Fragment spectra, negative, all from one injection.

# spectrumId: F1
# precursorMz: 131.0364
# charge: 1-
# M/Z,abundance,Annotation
64.0060,27,
65.0139,828,C3HN2- (loss of C3H2N2)
66.0090,21,
77.0139,22,
89.0143,1000,
90.0096,107,C4N3- (loss of C2H3N)
103.0175,30,
104.0255,45,
131.0364,751,C6H3N4- (precursor)
Annotation: Ion formula C6H3N4-; adduct and structure open. Class: Organonitrogen compounds. Estimated probability 1.00. Retention 17.0 min. Energy setting: 40.

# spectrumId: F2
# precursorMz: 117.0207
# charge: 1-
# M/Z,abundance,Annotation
65.0139,74,
66.0092,48,
89.0143,175,
90.0097,1000,C4N3- (loss of HCN)
117.0210,326,C5HN4- (precursor)
Annotation: Ion formula C5HN4-; adduct and structure open. Estimated probability 1.00. Retention 17.0 min. Energy setting: 40.

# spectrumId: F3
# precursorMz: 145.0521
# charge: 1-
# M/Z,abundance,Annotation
65.0139,594,C3HN2- (loss of C4H4N2)
66.0092,235,
77.0140,235,C4HN2- (loss of C3H4N2)
79.0296,229,C4H3N2- (loss of C3H2N2)
90.0094,423,C4N3- (loss of C3H5N)
91.0300,239,C5H3N2- (loss of C2H2N2)
104.0252,278,
105.0331,299,C5H3N3-•
118.0411,1000,C6H4N3- (loss of HCN)
145.0517,875,C7H5N4- (precursor)
Annotation: Ion C7H5N4-, likely [M-H]- of C7H6N4; structure open. Estimated probability 0.97. Retention 17.0 min. Energy setting: 40.
Chance of each structure for C7H6N4 [M-H]-: 0.37 2-amino-5-methyl-1H-pyrrole-3,4-dicarbonitrile, Cc1[nH]c(N)c(C#N)c1C#N | 0.63 something else

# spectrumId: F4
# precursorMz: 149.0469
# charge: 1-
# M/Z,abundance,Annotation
65.0139,345,C3HN2- (loss of C3H4N2O)
65.9979,501,C3NO- (loss of C3H5N3)
66.0090,139,
81.0454,1000,C4H5N2- (loss of C2N2O)
82.0406,230,C3H4N3- (loss of C3HNO)
83.0246,131,C3H3N2O- (loss of C3H2N2)
106.0412,141,C5H4N3- (loss of HNCO)
107.0249,247,C5H3N2O- (loss of CH2N2)
122.0362,256,C5H4N3O- (loss of HCN)
149.0473,198,C6H5N4O- (precursor)
Annotation: Ion C6H5N4O-, likely [M-H]- of C6H6N4O; structure open. Estimated probability 0.97. Retention 17.0 min. Energy setting: 40.

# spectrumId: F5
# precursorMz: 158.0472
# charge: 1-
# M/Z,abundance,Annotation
65.0140,865,C3HN2- (loss of C4H3N3)
66.0092,300,
89.0140,645,
90.0095,404,C4N3- (loss of C3H4N2)
92.0250,340,C4H2N3- (loss of C3H2N2)
116.0254,499,
118.0413,390,C6H4N3- (loss of CN2)
130.0406,271,
131.0362,1000,
158.0468,678,C7H4N5- (precursor)
Annotation: Ion C7H4N5-, likely [M-H]- of C7H5N5; structure open. Estimated probability 0.99. Retention 17.0 min. Energy setting: 40.

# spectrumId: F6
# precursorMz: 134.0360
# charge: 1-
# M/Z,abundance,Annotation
65.0139,1000,C3HN2- (loss of C3H3NO)
65.9980,245,C3NO- (loss of C3H4N2)
66.0091,192,
67.0296,169,C3H3N2- (loss of C3HNO)
91.0299,443,C5H3N2- (loss of HNCO)
92.0139,203,
92.0252,341,C4H2N3- (loss of C2H2O)
106.0413,411,C5H4N3- (loss of CO)
107.0248,250,C5H3N2O- (loss of HCN)
134.0363,617,C6H4N3O- (precursor)
Annotation: Ion C6H4N3O-, likely [M-H]- of C6H5N3O; structure open. Estimated probability 0.99. Retention 17.0 min. Energy setting: 40.
Chance of each structure for C6H5N3O [M-H]-: 0.08 1H-pyrrolo[2,3-b][1,4]oxazin-6-imine, N=c1cc2[nH]ccoc-2n1 | 0.05 [1,2,4]triazolo[1,5-a]pyridin-7-ol, O=c1ccn2[nH]cnc2c1 | 0.04 4H-pyrazolo[1,5-a]pyrimidin-5-one, Oc1ccn2nccc2n1 | 0.83 something else

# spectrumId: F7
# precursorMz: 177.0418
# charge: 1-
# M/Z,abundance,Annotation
65.0139,552,C3HN2-
65.9982,417,C3NO-
66.0091,1000,
81.0455,406,C4H5N2- (loss of C3N2O2)
90.0097,306,C4N3- (loss of C3H5NO2)
106.0418,296,C5H4N3- (loss of C2HNO2)
110.0361,422,C4H4N3O- (loss of C3HNO)
134.0364,422,C6H4N3O- (loss of HNCO)
149.0469,518,C6H5N4O- (loss of CO)
150.0308,406,C6H4N3O2- (loss of HCN)
Annotation: Ion formula C7H5N4O2-; adduct and structure open. Estimated probability 1.00. Retention 17.0 min. Energy setting: 40.

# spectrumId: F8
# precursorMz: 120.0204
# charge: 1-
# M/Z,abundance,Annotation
50.0030,128,C3N- (loss of C2H2N2O)
65.0139,905,C3HN2- (loss of C2HNO)
65.9979,259,C3NO- (loss of C2H2N2)
66.0092,95,
77.0140,385,C4HN2- (loss of HNCO)
92.0252,464,C4H2N3- (loss of CO)
93.0091,384,C4HN2O- (loss of HCN)
93.0330,164,
105.0335,117,
120.0203,1000,C5H2N3O- (precursor)
Annotation: Ion C5H2N3O-, likely [M-H]- of C5H3N3O; structure open. Estimated probability 1.00. Retention 17.0 min. Energy setting: 40.

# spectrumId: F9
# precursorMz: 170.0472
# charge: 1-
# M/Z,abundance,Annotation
65.0139,779,C3HN2-
66.0091,185,
89.0144,252,
90.0096,798,C4N3- (loss of C4H4N2)
102.0098,128,
116.0255,506,
130.0286,375,
142.0413,153,
143.0363,1000,
170.0475,625,C8H4N5- (precursor)
Annotation: Ion C8H4N5-, likely [M-H]- of C8H5N5; structure open. Estimated probability 0.98. Retention 17.0 min. Energy setting: 40.

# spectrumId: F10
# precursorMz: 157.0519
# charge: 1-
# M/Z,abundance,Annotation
65.0139,854,C3HN2- (loss of C5H4N2)
89.0142,566,
90.0094,579,C4N3- (loss of C4H5N)
102.0096,373,
115.0303,731,
116.0256,415,
130.0285,207,
130.0411,837,C7H4N3- (loss of HCN)
131.0365,253,
157.0517,1000,C8H5N4- (precursor)
Annotation: Ion C8H5N4-, likely [M-H]- of C8H6N4; structure open. Estimated probability 0.98. Retention 17.0 min. Energy setting: 40.

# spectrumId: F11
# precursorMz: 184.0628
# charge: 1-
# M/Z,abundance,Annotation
65.0139,939,C3HN2-
66.0092,311,
89.0142,414,
90.0094,667,C4N3- (loss of C5H6N2)
115.0302,294,
116.0256,366,
130.0411,379,C7H4N3- (loss of C2H2N2)
144.0444,375,C7H4N4-•
157.0518,1000,C8H5N4- (loss of HCN)
184.0635,291,C9H6N5- (precursor)
Annotation: Ion C9H6N5-, likely [M-H]- of C9H7N5; structure open. Estimated probability 0.97. Retention 17.0 min. Energy setting: 40.

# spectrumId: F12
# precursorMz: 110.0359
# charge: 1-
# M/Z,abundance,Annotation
65.0139,258,C3HN2- (loss of CH3NO)
66.0091,608,
67.0296,50,C3H3N2- (loss of HNCO)
68.0136,1000,C3H2NO- (loss of CH2N2)
69.0090,58,C2HN2O- (loss of C2H3N)
82.0407,161,C3H4N3- (loss of CO)
92.0253,121,C4H2N3- (loss of H2O)
110.0358,450,C4H4N3O- (precursor)
Annotation: Ion C4H4N3O-, likely [M-H]- of C4H5N3O; structure open. Estimated probability 0.97. Retention 17.0 min. Energy setting: 40.

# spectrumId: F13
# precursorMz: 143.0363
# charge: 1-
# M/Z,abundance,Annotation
65.0139,497,C3HN2- (loss of C4H2N2)
89.0142,435,
90.0096,384,C4N3- (loss of C3H3N)
92.0250,69,
102.0096,87,
114.0098,71,
115.0302,293,
116.0255,1000,
141.0209,102,
143.0364,580,C7H3N4- (precursor)
Annotation: Ion formula C7H3N4-; adduct and structure open. Estimated probability 1.00. Retention 17.1 min. Energy setting: 40.

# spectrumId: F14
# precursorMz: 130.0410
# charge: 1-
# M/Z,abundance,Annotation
64.0060,42,
65.0139,643,C3HN2- (loss of C4H3N)
65.9980,48,
76.0062,49,
89.0143,771,
90.0097,128,C4N3- (loss of C3H4)
102.0226,104,
103.0174,449,
103.0300,83,
130.0412,1000,C7H4N3- (precursor)
Annotation: Ion C7H4N3-, likely [M-H]- of C7H5N3; structure open. Estimated probability 0.95. Retention 17.1 min. Energy setting: 40.
Chance of each structure for C7H5N3 [M-H]-: 0.16 2-(1,3-dihydropyrrol-2-ylidene)propanedinitrile, N#CC(C#N)=C1CC=CN1 | 0.10 2-methylprop-1-ene-1,1,3-tricarbonitrile, CC(CC#N)=C(C#N)C#N | 0.04 but-3-ene-1,1,1-tricarbonitrile, C=CCC(C#N)(C#N)C#N | 0.70 something else

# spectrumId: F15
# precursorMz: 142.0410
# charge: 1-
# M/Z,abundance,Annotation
64.0187,83,C4H2N- (loss of C4H2N2)
65.0139,260,C3HN2- (loss of C5H3N)
89.0142,372,
90.0095,1000,C4N3- (loss of C4H4)
102.0097,132,
114.0099,949,
115.0135,201,
115.0300,760,
116.0256,249,
142.0407,464,C8H4N3- (precursor)
Annotation: Ion formula C8H4N3-; adduct and structure open. Estimated probability 1.00. Retention 17.1 min. Energy setting: 40.

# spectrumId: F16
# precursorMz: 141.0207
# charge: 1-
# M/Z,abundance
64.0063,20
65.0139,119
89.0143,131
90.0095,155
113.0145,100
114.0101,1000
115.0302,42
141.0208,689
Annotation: Ion C7HN4-, likely [M-H]- of C7H2N4; structure open. Estimated probability 0.97. Retention 17.1 min. Energy setting: 40.
Chance of each structure for C7H2N4 [M-H]-: 0.08 cyclopropane-1,1,2,2-tetracarbonitrile, N#CC1(C#N)CC1(C#N)C#N | 0.06 prop-1-ene-1,1,3,3-tetracarbonitrile, N#CC(C#N)=CC(C#N)C#N | 0.06 prop-1-ene-1,1,2,3-tetracarbonitrile, N#CCC(C#N)=C(C#N)C#N | 0.80 something else

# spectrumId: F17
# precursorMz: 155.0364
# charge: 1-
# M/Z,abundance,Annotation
65.0139,316,
74.0031,97,
89.0142,525,
90.0095,339,C4N3- (loss of C4H3N)
101.0143,219,
114.0097,162,
127.0179,122,
128.0133,96,
128.0255,301,
155.0366,1000,C8H3N4- (precursor)
Annotation: Ion formula C8H3N4-; adduct and structure open. Estimated probability 0.97. Retention 17.1 min. Energy setting: 40.

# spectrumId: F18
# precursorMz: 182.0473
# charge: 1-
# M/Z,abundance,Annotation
65.0139,584,C3HN2-
89.0142,573,
90.0097,728,C4N3- (loss of C5H4N2)
116.0256,334,
130.0412,227,
140.0256,470,
141.0202,224,
154.0409,321,
155.0366,1000,
182.0472,927,C9H4N5- (precursor)
Annotation: Ion formula C9H4N5-; adduct and structure open. Estimated probability 1.00. Retention 17.1 min. Energy setting: 40.

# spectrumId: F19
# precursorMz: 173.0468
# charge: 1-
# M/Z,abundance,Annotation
65.0139,1000,C3HN2-
65.9979,301,C3NO-
66.0091,497,
89.0145,291,
90.0098,268,C4N3- (loss of C4H5NO)
106.0409,299,C5H4N3- (loss of C3HNO)
130.0413,262,C7H4N3- (loss of HNCO)
131.0365,280,
146.0359,479,C7H4N3O- (loss of HCN)
173.0466,333,C8H5N4O- (precursor)
Annotation: Ion C8H5N4O-, likely [M-H]- of C8H6N4O; structure open. Estimated probability 0.96. Retention 17.1 min. Energy setting: 40.

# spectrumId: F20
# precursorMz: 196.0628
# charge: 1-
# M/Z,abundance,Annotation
65.0139,741,C3HN2-
66.0092,370,
89.0146,345,
90.0096,573,C4N3-
129.0332,301,
140.0257,304,
142.0411,1000,
168.0325,324,
169.0520,758,C9H5N4- (loss of HCN)
196.0641,562,C10H6N5- (precursor)
Annotation: Ion formula C10H6N5-; adduct and structure open. Estimated probability 0.98. Retention 17.1 min. Energy setting: 40.

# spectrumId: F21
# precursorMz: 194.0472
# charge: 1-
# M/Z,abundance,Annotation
65.0139,182,
89.0145,190,
90.0094,212,C4N3-
140.0253,635,
141.0205,148,
154.0294,365,
165.0203,287,
166.0398,251,
167.0364,1000,
194.0464,159,C10H4N5- (precursor)
Annotation: Ion formula C10H4N5-; adduct and structure open. Estimated probability 0.99. Retention 17.1 min. Energy setting: 40.

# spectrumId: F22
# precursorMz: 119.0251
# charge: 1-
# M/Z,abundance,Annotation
50.0029,252,C3N- (loss of C3H3NO)
64.0187,224,C4H2N- (loss of C2HNO)
65.0140,948,C3HN2- (loss of C3H2O)
65.9979,675,C3NO- (loss of C3H3N)
77.0140,737,C4HN2- (loss of C2H2O)
90.0097,223,
91.0299,1000,C5H3N2- (loss of CO)
92.0139,809,
92.0254,319,
119.0252,821,C6H3N2O- (precursor)
Annotation: Ion formula C6H3N2O-; adduct and structure open. Estimated probability 1.00. Retention 17.1 min. Energy setting: 40.

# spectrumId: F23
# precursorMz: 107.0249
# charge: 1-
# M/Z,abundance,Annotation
64.0060,349,C3N2-•
64.0186,88,C4H2N- (loss of HNCO)
65.0139,1000,C3HN2- (loss of C2H2O)
65.9980,494,C3NO- (loss of C2H3N)
66.0092,83,
77.0141,54,C4HN2- (loss of CH2O)
79.0296,176,C4H3N2- (loss of CO)
80.0014,48,
107.0252,352,C5H3N2O- (precursor)
Annotation: Ion C5H3N2O-, likely [M-H]- of C5H4N2O; structure open. Estimated probability 0.96. Retention 17.1 min. Energy setting: 40.
Chance of each structure for C5H4N2O [M-H]-: 0.11 2-(1-hydroxyethylidene)propanedinitrile, CC(O)=C(C#N)C#N | 0.04 5-methyl-1,2-oxazole-4-carbonitrile, Cc1oncc1C#N | 0.85 something else

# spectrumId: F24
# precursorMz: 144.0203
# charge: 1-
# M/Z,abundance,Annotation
65.0139,448,
65.9980,435,C3NO- (loss of C4H2N2)
77.0140,145,C4HN2- (loss of C3HNO)
89.0142,423,
90.0094,230,C4N3- (loss of C3H2O)
104.0251,141,
116.0256,1000,
117.0091,238,
117.0338,230,
144.0200,342,C7H2N3O- (precursor)
Annotation: Ion formula C7H2N3O-; adduct and structure open. Estimated probability 1.00. Retention 17.1 min. Energy setting: 40.

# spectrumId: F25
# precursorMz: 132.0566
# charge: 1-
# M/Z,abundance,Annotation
65.0139,1000,C3HN2- (loss of C4H5N)
65.9979,199,
67.0297,102,C3H3N2- (loss of C4H3N)
77.0140,216,C4HN2- (loss of C3H5N)
89.0144,632,
90.0096,305,C4N3- (loss of C3H6)
90.0176,102,
91.0299,223,C5H3N2- (loss of C2H3N)
92.0252,134,C4H2N3- (loss of C3H4)
132.0568,169,C7H6N3- (precursor)
Annotation: Ion C7H6N3-, likely [M-H]- of C7H7N3; structure open. Estimated probability 0.97. Retention 17.1 min. Energy setting: 40.

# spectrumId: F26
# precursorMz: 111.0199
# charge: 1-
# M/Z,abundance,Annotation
65.0139,716,C3HN2- (loss of CH2O2)
65.9983,52,C3NO- (loss of CH3NO)
66.0092,333,
68.0135,492,C3H2NO- (loss of HNCO)
68.0248,66,
68.9976,1000,C3HO2- (loss of CH2N2)
69.0091,355,C2HN2O- (loss of C2H2O)
83.0247,177,C3H3N2O- (loss of CO)
99.9258,184,
111.0198,487,C4H3N2O2- (precursor)
Annotation: Ion formula C4H3N2O2-; adduct and structure open. Estimated probability 1.00. Retention 17.1 min. Energy setting: 40.

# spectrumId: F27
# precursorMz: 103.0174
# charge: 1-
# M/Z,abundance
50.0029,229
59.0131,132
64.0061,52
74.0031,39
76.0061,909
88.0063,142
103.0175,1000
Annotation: No annotation. Retention 17.1 min. Energy setting: 40.

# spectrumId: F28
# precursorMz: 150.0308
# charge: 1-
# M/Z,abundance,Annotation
65.0140,141,C3HN2- (loss of C3H3NO2)
65.9978,1000,C3NO- (loss of C3H4N2O)
66.0094,164,
75.0407,111,
81.0456,183,
104.0254,176,
Annotation: Ion formula C6H4N3O2-; adduct and structure open. Estimated probability 1.00. Retention 17.1 min. Energy setting: 40.

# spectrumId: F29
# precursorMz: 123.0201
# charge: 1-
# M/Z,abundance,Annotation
64.0061,119,C3N2-•
65.0140,218,C3HN2- (loss of C2H2O2)
65.9980,149,C3NO- (loss of C2H3NO)
66.0092,67,
68.9977,149,C3HO2- (loss of C2H2N2)
79.0297,1000,C4H3N2- (loss of CO2)
92.0844,69,
95.0249,139,C4H3N2O- (loss of CO)
109.0043,445,C4HN2O2- (loss of CH2)
123.0200,927,C5H3N2O2- (precursor)
Annotation: Ion formula C5H3N2O2-; adduct and structure open. Estimated probability 0.99. Retention 17.2 min. Energy setting: 40.

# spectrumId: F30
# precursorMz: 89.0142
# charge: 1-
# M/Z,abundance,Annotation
50.0028,6,C3N- (loss of C2HN)
62.0030,143,C4N- (loss of HCN)
77.9980,10,
89.0142,1000,C5HN2- (precursor)
Annotation: Ion formula C5HN2-; adduct and structure open. Possibly formed in the source. Estimated probability 0.98. Retention 17.2 min. Energy setting: 40.

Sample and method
Organism: Canis lupus familiaris
Instrument: Thermo Q Exactive Orbitrap
Material: serum
Run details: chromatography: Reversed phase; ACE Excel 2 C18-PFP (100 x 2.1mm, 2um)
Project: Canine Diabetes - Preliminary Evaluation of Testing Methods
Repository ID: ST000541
